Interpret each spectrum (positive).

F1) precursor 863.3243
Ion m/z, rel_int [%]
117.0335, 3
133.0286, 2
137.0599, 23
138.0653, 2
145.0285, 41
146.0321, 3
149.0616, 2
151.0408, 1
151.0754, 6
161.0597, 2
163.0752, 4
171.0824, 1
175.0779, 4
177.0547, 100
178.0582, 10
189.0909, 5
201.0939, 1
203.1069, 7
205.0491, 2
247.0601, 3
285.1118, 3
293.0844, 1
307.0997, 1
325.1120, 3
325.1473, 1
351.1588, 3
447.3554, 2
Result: Unknown. Retention time: 275 s.

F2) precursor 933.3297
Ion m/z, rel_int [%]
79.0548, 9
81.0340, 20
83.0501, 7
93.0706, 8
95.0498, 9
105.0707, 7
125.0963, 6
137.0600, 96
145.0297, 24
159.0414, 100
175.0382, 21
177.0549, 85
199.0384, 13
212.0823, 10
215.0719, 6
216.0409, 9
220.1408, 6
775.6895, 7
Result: C50H54NaO16+; most likely C50H54O16 as [M+Na]+. No structure assigned. Another ion of the same compound would help confirm this. Estimated probability 0.91. Retention time: 275 s.
Annotated peaks: 79.0548: C6H7+; 81.0340: C5H5O+; 83.0501: C5H7O+; 93.0706: C7H9+; 95.0498: C6H7O+; 105.0707: C8H9+; 137.0600: C8H9O2+; 159.0414: C8H8NaO2+; 175.0382: C10H7O3+; 177.0549: C10H9O3+; 199.0384: C12H7O3+; 215.0719: C13H11O3+

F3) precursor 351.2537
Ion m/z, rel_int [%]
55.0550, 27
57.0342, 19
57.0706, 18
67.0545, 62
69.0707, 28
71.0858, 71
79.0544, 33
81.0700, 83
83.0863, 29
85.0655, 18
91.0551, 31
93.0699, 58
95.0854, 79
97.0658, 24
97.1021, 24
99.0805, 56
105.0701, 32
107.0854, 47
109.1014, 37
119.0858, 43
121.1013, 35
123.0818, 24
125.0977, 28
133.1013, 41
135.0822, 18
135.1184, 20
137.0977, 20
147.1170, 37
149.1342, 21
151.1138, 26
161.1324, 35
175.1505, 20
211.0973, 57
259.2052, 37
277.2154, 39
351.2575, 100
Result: Level 3: C21H34O4 | [M+H]+ | 10-Gingerol or isomer | CCCCCCCCCC(O)CC(=O)CCc1ccc(O)c(OC)c1 Chain isomers are possible. Retention time: 277 s.
Annotated peaks: 55.0550: C4H7+; 57.0342: C3H5O+; 57.0706: C4H9+; 67.0545: C5H7+; 69.0707: C5H9+; 71.0858: C5H11+; 79.0544: C6H7+; 81.0700: C6H9+; 83.0863: C6H11+; 91.0551: C7H7+; 93.0699: C7H9+; 95.0854: C7H11+; 97.0658: C6H9O+; 97.1021: C7H13+; 105.0701: C8H9+; 107.0854: C8H11+; 109.1014: C8H13+; 119.0858: C9H11+; 121.1013: C9H13+; 133.1013: C10H13+; 147.1170: C11H15+

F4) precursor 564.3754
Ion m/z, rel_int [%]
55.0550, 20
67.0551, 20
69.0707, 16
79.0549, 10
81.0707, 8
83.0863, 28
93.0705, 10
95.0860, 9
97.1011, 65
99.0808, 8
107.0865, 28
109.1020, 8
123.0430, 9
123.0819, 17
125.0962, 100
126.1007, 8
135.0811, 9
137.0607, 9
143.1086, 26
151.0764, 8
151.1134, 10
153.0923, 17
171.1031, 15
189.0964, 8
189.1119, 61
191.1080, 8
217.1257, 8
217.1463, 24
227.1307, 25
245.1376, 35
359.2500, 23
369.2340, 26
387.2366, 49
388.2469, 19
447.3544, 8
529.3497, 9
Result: Ion formula C28H54NO10+; adduct and structure open. Estimated probability 0.96. Retention time: 279 s.
Annotated peaks: 55.0550: C4H7+; 67.0551: C5H7+; 69.0707: C5H9+; 79.0549: C6H7+; 81.0707: C6H9+; 83.0863: C6H11+; 93.0705: C7H9+; 95.0860: C7H11+; 97.1011: C7H13+; 99.0808: C6H11O+; 107.0865: C8H11+; 109.1020: C8H13+; 123.0430: C7H7O2+; 135.0811: C9H11O+; 137.0607: C8H9O2+; 151.0764: C9H11O2+; 153.0923: C9H13O2+; 189.1119: C9H17O4+; 191.1080: C12H15O2+; 245.1376: C12H21O5+; 387.2366: C20H35O7+

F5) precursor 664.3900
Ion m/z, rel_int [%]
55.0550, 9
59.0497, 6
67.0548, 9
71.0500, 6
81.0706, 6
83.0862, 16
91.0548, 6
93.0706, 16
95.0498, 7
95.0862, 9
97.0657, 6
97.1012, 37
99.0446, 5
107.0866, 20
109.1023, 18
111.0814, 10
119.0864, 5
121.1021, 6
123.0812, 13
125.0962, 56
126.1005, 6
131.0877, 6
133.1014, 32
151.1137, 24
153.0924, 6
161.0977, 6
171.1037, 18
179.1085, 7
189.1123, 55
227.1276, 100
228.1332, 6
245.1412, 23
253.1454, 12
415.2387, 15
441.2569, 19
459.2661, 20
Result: Ion formula C32H58NO13+; adduct and structure open. Estimated probability 0.99. Retention time: 280 s.
Annotated peaks: 55.0550: C4H7+; 59.0497: C3H7O+; 67.0548: C5H7+; 71.0500: C4H7O+; 81.0706: C6H9+; 83.0862: C6H11+; 91.0548: C7H7+; 93.0706: C7H9+; 95.0498: C6H7O+; 95.0862: C7H11+; 97.0657: C6H9O+; 97.1012: C7H13+; 99.0446: C5H7O2+; 107.0866: C8H11+; 109.1023: C8H13+; 111.0814: C7H11O+; 119.0864: C9H11+; 121.1021: C9H13+; 133.1014: C10H13+; 189.1123: C9H17O4+; 227.1276: C12H19O4+

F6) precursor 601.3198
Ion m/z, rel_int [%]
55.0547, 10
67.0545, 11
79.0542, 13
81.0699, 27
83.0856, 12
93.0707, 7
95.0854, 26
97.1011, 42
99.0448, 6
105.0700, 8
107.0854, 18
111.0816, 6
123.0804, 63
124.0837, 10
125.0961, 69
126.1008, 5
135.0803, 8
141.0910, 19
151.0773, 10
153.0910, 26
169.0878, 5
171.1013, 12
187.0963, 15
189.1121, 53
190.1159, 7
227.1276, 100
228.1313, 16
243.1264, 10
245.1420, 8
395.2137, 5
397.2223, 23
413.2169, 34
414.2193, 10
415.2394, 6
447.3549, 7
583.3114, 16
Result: C30H49O12+; most likely C30H48O12 as [M+H]+. No structure assigned. Estimated probability 0.93. Retention time: 281 s.
Annotated peaks: 55.0547: C4H7+; 67.0545: C5H7+; 79.0542: C6H7+; 81.0699: C6H9+; 83.0856: C6H11+; 93.0707: C7H9+; 95.0854: C7H11+; 97.1011: C7H13+; 99.0448: C5H7O2+; 105.0700: C8H9+; 107.0854: C8H11+; 111.0816: C7H11O+; 135.0803: C9H11O+; 141.0910: C8H13O2+; 153.0910: C9H13O2+; 171.1013: C9H15O3+; 187.0963: C9H15O4+; 189.1121: C9H17O4+; 227.1276: C12H19O4+; 397.2223: C21H33O7+; 413.2169: C21H33O8+; 583.3114: C30H47O11+ (loss of H2O)

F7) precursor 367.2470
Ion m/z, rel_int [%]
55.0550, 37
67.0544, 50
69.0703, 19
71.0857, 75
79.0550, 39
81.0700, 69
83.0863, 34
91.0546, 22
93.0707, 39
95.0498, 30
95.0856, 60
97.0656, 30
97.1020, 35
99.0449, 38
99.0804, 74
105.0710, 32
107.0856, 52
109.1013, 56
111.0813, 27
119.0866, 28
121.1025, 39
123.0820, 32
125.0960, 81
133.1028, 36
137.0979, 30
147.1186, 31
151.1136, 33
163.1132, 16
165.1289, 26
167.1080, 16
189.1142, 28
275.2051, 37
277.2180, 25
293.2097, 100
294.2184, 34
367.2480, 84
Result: Ion formula C21H35O5+; adduct and structure open. Estimated probability 0.96. Retention time: 282 s.
Annotated peaks: 55.0550: C4H7+; 67.0544: C5H7+; 69.0703: C5H9+; 71.0857: C5H11+; 79.0550: C6H7+; 81.0700: C6H9+; 83.0863: C6H11+; 91.0546: C7H7+; 93.0707: C7H9+; 95.0498: C6H7O+; 95.0856: C7H11+; 97.0656: C6H9O+; 97.1020: C7H13+; 99.0449: C5H7O2+; 99.0804: C6H11O+; 105.0710: C8H9+; 107.0856: C8H11+; 109.1013: C8H13+; 111.0813: C7H11O+; 119.0866: C9H11+; 277.2180: C18H29O2+ (loss of C3H6O3); 293.2097: C18H29O3+ (loss of C3H6O2); 367.2480: C21H35O5+ (precursor)

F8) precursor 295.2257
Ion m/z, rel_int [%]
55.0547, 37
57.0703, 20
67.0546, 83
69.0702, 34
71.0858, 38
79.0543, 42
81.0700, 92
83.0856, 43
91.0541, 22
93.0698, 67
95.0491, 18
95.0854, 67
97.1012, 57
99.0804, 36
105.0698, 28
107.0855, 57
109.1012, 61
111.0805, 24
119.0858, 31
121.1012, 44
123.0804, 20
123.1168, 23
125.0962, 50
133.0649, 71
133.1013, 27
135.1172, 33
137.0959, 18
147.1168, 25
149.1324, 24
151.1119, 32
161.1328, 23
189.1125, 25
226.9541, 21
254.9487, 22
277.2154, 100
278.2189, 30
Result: Ion formula C18H31O3+; adduct and structure open. Estimated probability 1.00. Retention time: 284 s.
Annotated peaks: 55.0547: C4H7+; 57.0703: C4H9+; 67.0546: C5H7+; 69.0702: C5H9+; 71.0858: C5H11+; 79.0543: C6H7+; 81.0700: C6H9+; 83.0856: C6H11+; 91.0541: C7H7+; 93.0698: C7H9+; 95.0491: C6H7O+; 95.0854: C7H11+; 97.1012: C7H13+; 99.0804: C6H11O+; 105.0698: C8H9+; 107.0855: C8H11+; 109.1012: C8H13+; 111.0805: C7H11O+; 119.0858: C9H11+; 121.1012: C9H13+; 123.1168: C9H15+; 133.0649: C9H9O+; 133.1013: C10H13+; 135.1172: C10H15+; 137.0959: C9H13O+; 147.1168: C11H15+; 149.1324: C11H17+; 151.1119: C10H15O+; 161.1328: C12H17+; 277.2154: C18H29O2+ (loss of H2O)

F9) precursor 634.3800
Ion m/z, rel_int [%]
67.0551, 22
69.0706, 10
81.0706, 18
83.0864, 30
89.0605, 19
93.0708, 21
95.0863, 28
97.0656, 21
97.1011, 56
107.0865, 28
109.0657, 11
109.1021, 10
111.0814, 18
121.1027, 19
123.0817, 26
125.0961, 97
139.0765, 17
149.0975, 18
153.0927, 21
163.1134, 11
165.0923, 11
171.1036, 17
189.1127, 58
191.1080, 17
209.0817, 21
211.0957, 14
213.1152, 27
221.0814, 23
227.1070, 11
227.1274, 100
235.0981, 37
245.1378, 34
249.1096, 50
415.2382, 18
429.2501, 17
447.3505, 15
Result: Ion formula C31H56NO12+; adduct and structure open. Estimated probability 0.93. Retention time: 287 s.
Annotated peaks: 67.0551: C5H7+; 69.0706: C5H9+; 81.0706: C6H9+; 83.0864: C6H11+; 89.0605: C4H9O2+; 93.0708: C7H9+; 95.0863: C7H11+; 97.0656: C6H9O+; 97.1011: C7H13+; 107.0865: C8H11+; 109.0657: C7H9O+; 109.1021: C8H13+; 111.0814: C7H11O+; 139.0765: C8H11O2+; 165.0923: C10H13O2+; 189.1127: C9H17O4+; 191.1080: C12H15O2+; 209.0817: C11H13O4+; 211.0957: C11H15O4+; 221.0814: C12H13O4+; 227.1070: C15H15O2+; 227.1274: C12H19O4+; 235.0981: C13H15O4+; 245.1378: C12H21O5+; 429.2501: C22H37O8+; 447.3505: C28H47O4+

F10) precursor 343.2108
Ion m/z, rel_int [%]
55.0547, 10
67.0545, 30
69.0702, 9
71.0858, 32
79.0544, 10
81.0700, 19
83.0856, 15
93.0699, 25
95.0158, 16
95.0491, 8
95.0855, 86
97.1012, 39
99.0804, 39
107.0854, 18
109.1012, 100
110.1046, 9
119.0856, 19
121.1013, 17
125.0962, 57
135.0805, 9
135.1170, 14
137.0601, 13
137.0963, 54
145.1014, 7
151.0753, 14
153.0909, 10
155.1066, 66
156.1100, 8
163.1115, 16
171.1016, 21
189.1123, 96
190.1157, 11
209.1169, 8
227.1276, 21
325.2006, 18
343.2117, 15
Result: Ion formula C18H31O6+; adduct and structure open. Estimated probability 0.96. Retention time: 288 s.
Annotated peaks: 55.0547: C4H7+; 67.0545: C5H7+; 69.0702: C5H9+; 71.0858: C5H11+; 79.0544: C6H7+; 81.0700: C6H9+; 83.0856: C6H11+; 93.0699: C7H9+; 95.0491: C6H7O+; 95.0855: C7H11+; 97.1012: C7H13+; 99.0804: C6H11O+; 107.0854: C8H11+; 109.1012: C8H13+; 119.0856: C9H11+; 121.1013: C9H13+; 135.0805: C9H11O+; 135.1170: C10H15+; 137.0601: C8H9O2+; 137.0963: C9H13O+; 145.1014: C11H13+; 151.0753: C9H11O2+; 153.0909: C9H13O2+; 155.1066: C9H15O2+; 163.1115: C11H15O+; 171.1016: C9H15O3+; 189.1123: C9H17O4+; 209.1169: C12H17O3+; 227.1276: C12H19O4+; 325.2006: C18H29O5+ (loss of H2O); 343.2117: C18H31O6+ (precursor)

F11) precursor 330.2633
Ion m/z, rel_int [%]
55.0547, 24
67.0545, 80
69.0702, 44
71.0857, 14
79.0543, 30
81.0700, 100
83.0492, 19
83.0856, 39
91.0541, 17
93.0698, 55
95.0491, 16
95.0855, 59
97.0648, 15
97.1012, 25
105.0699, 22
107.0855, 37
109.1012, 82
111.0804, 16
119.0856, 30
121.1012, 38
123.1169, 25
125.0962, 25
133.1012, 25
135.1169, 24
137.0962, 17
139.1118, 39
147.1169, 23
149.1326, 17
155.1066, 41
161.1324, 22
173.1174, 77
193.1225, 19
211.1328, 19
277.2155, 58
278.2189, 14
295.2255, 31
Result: C18H36NO4+; most likely C18H32O4 as [M+NH4]+. No structure assigned. Estimated probability 0.99. Retention time: 289 s.
Annotated peaks: 55.0547: C4H7+; 67.0545: C5H7+; 69.0702: C5H9+; 71.0857: C5H11+; 79.0543: C6H7+; 81.0700: C6H9+; 83.0492: C5H7O+; 83.0856: C6H11+; 91.0541: C7H7+; 93.0698: C7H9+; 95.0491: C6H7O+; 95.0855: C7H11+; 97.0648: C6H9O+; 97.1012: C7H13+; 105.0699: C8H9+; 107.0855: C8H11+; 109.1012: C8H13+; 111.0804: C7H11O+; 119.0856: C9H11+; 121.1012: C9H13+; 123.1169: C9H15+; 133.1012: C10H13+; 135.1169: C10H15+; 137.0962: C9H13O+; 139.1118: C9H15O+; 147.1169: C11H15+; 149.1326: C11H17+; 155.1066: C9H15O2+; 161.1324: C12H17+; 173.1174: C9H17O3+; 277.2155: C18H29O2+ (loss of 2 H2O + NH3); 295.2255: C18H31O3+ (loss of H2O + NH3)

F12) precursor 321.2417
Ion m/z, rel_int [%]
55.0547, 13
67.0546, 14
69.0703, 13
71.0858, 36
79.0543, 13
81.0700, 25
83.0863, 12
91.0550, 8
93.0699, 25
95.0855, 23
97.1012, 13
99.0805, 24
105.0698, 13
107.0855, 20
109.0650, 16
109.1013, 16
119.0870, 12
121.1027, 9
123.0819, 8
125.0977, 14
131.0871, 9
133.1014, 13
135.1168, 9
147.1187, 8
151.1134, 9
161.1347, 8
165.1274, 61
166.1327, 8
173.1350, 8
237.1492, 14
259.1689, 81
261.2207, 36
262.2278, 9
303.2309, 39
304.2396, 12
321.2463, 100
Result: Ion formula C20H33O3+; adduct and structure open. Estimated probability 1.00. Retention time: 290 s.
Annotated peaks: 55.0547: C4H7+; 67.0546: C5H7+; 69.0703: C5H9+; 71.0858: C5H11+; 79.0543: C6H7+; 81.0700: C6H9+; 83.0863: C6H11+; 91.0550: C7H7+; 93.0699: C7H9+; 95.0855: C7H11+; 97.1012: C7H13+; 99.0805: C6H11O+; 105.0698: C8H9+; 107.0855: C8H11+; 109.0650: C7H9O+; 109.1013: C8H13+; 133.1014: C10H13+; 135.1168: C10H15+; 165.1274: C11H17O+; 237.1492: C14H21O3+ (loss of C6H12); 259.1689: C17H23O2+ (loss of C3H10O); 261.2207: C18H29O+ (loss of C2H4O2); 303.2309: C20H31O2+ (loss of H2O)

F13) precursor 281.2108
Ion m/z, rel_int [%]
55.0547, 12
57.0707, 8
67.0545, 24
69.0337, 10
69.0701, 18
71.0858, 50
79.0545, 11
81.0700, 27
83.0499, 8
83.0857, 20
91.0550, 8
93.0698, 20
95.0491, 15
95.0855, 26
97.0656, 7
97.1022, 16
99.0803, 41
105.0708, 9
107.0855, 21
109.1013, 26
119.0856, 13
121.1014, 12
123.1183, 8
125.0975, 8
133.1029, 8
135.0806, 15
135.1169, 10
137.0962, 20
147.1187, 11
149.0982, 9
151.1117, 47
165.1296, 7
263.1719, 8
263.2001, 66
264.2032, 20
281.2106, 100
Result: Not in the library, but it fragments like FA 18:3;O offset by -14.0157 = -CH2. Ion C17H29O3+, neutral C17H28O3. Probably one CH2 fewer (demethylated form or lower homolog); the site is not known. Treat the relationship as a lead only. Retention time: 290 s.
Annotated peaks: 55.0547: C4H7+; 57.0707: C4H9+; 67.0545: C5H7+; 69.0337: C4H5O+; 69.0701: C5H9+; 71.0858: C5H11+; 79.0545: C6H7+; 81.0700: C6H9+; 83.0499: C5H7O+; 83.0857: C6H11+; 91.0550: C7H7+; 93.0698: C7H9+; 95.0491: C6H7O+; 95.0855: C7H11+; 97.0656: C6H9O+; 97.1022: C7H13+; 99.0803: C6H11O+; 105.0708: C8H9+; 107.0855: C8H11+; 109.1013: C8H13+; 119.0856: C9H11+; 121.1014: C9H13+; 135.1169: C10H15+; 137.0962: C9H13O+; 151.1117: C10H15O+; 263.2001: C17H27O2+ (loss of H2O); 281.2106: C17H29O3+ (precursor)

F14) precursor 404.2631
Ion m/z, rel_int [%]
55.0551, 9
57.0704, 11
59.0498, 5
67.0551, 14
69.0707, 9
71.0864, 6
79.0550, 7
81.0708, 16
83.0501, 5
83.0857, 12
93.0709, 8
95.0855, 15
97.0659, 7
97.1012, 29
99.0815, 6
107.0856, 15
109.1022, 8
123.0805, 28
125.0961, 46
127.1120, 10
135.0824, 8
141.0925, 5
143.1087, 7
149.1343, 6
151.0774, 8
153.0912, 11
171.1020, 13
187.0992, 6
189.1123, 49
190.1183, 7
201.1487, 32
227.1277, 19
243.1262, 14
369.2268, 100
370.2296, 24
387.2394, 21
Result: C20H38NO7+; most likely C20H34O7 as [M+NH4]+. No structure assigned. Estimated probability 0.95. Retention time: 291 s.
Annotated peaks: 55.0551: C4H7+; 57.0704: C4H9+; 59.0498: C3H7O+; 67.0551: C5H7+; 69.0707: C5H9+; 71.0864: C5H11+; 79.0550: C6H7+; 81.0708: C6H9+; 83.0501: C5H7O+; 83.0857: C6H11+; 93.0709: C7H9+; 95.0855: C7H11+; 97.0659: C6H9O+; 97.1012: C7H13+; 99.0815: C6H11O+; 107.0856: C8H11+; 109.1022: C8H13+; 127.1120: C8H15O+; 153.0912: C9H13O2+; 171.1020: C9H15O3+; 189.1123: C9H17O4+; 201.1487: C11H21O3+; 227.1277: C12H19O4+; 369.2268: C20H33O6+ (loss of H2O + NH3); 387.2394: C20H35O7+ (loss of NH3)

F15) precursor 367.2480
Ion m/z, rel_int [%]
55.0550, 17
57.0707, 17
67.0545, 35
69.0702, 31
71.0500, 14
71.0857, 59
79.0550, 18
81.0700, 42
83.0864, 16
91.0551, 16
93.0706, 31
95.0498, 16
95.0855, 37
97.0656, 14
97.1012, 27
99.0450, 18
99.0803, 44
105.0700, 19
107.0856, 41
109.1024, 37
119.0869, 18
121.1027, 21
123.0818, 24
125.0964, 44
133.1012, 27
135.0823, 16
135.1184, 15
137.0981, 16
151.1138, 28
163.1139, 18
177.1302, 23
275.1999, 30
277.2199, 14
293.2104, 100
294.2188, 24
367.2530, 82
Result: Not annotated. Retention time: 292 s.

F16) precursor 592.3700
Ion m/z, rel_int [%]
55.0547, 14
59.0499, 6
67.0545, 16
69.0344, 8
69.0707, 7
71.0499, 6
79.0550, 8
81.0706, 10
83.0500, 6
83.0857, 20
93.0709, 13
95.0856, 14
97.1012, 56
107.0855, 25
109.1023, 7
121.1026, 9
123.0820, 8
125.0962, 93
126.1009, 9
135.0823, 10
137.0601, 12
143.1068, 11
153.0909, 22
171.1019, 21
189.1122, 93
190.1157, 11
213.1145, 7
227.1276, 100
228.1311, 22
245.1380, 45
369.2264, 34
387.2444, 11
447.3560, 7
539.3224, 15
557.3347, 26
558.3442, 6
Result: C29H54NO11+; most likely C29H50O11 as [M+NH4]+. No structure assigned. Estimated probability 0.97. Retention time: 294 s.
Annotated peaks: 55.0547: C4H7+; 59.0499: C3H7O+; 67.0545: C5H7+; 69.0344: C4H5O+; 69.0707: C5H9+; 71.0499: C4H7O+; 79.0550: C6H7+; 81.0706: C6H9+; 83.0500: C5H7O+; 83.0857: C6H11+; 93.0709: C7H9+; 95.0856: C7H11+; 97.1012: C7H13+; 107.0855: C8H11+; 109.1023: C8H13+; 137.0601: C8H9O2+; 143.1068: C8H15O2+; 153.0909: C9H13O2+; 171.1019: C9H15O3+; 189.1122: C9H17O4+; 227.1276: C12H19O4+; 245.1380: C12H21O5+; 369.2264: C20H33O6+; 539.3224: C29H47O9+ (loss of 2 H2O + NH3); 557.3347: C29H49O10+ (loss of H2O + NH3)

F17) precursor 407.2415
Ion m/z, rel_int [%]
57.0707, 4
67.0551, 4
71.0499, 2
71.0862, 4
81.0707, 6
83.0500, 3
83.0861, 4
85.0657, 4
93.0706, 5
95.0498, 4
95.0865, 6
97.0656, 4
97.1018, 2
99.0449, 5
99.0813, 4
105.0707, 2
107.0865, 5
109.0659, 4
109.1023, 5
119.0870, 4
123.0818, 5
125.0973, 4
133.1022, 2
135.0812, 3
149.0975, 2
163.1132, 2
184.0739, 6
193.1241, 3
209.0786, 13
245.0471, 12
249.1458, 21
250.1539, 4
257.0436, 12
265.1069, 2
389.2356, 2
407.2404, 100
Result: C21H36NaO6+; most likely C21H36O6 as [M+Na]+. No structure assigned. Estimated probability 0.93. Retention time: 294 s.
Annotated peaks: 57.0707: C4H9+; 67.0551: C5H7+; 71.0499: C4H7O+; 71.0862: C5H11+; 81.0707: C6H9+; 83.0500: C5H7O+; 83.0861: C6H11+; 85.0657: C5H9O+; 93.0706: C7H9+; 95.0498: C6H7O+; 95.0865: C7H11+; 97.0656: C6H9O+; 97.1018: C7H13+; 99.0449: C5H7O2+; 99.0813: C6H11O+; 105.0707: C8H9+; 107.0865: C8H11+; 109.0659: C7H9O+; 109.1023: C8H13+; 133.1022: C10H13+; 135.0812: C9H11O+; 209.0786: C9H14NaO4+; 249.1458: C13H22NaO3+; 407.2404: C21H36NaO6+ (precursor)

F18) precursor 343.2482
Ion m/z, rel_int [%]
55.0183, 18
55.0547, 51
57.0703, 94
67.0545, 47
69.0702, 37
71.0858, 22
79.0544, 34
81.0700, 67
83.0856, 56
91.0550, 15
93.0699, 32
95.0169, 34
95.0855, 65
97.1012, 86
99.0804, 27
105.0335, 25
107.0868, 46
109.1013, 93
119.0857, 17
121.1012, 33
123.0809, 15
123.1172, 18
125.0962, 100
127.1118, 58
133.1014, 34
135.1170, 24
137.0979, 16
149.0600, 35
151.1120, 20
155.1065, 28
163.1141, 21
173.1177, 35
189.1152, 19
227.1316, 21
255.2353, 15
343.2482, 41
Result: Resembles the [M+H]+ spectrum of FA 18:2;O (m/z 297.2424); the precursor differs by +CH2O2. Likely C19H34O5, observed as [M+H]+. The scaffold is a hypothesis. Retention time: 296 s.
Annotated peaks: 55.0183: C3H3O+; 55.0547: C4H7+; 57.0703: C4H9+; 67.0545: C5H7+; 69.0702: C5H9+; 71.0858: C5H11+; 79.0544: C6H7+; 81.0700: C6H9+; 83.0856: C6H11+; 91.0550: C7H7+; 93.0699: C7H9+; 95.0855: C7H11+; 97.1012: C7H13+; 99.0804: C6H11O+; 107.0868: C8H11+; 109.1013: C8H13+; 119.0857: C9H11+; 121.1012: C9H13+; 123.1172: C9H15+; 133.1014: C10H13+; 135.1170: C10H15+; 155.1065: C9H15O2+; 343.2482: C19H35O5+ (precursor)

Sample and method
Species: Homo sapiens
Acquired on: Q Exactive
Preparation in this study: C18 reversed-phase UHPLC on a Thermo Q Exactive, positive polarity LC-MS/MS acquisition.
Sample: material: feces; method: C18 RP-UHPLC, positive mode, Q Exactive
Data set: ONR HumanStudy
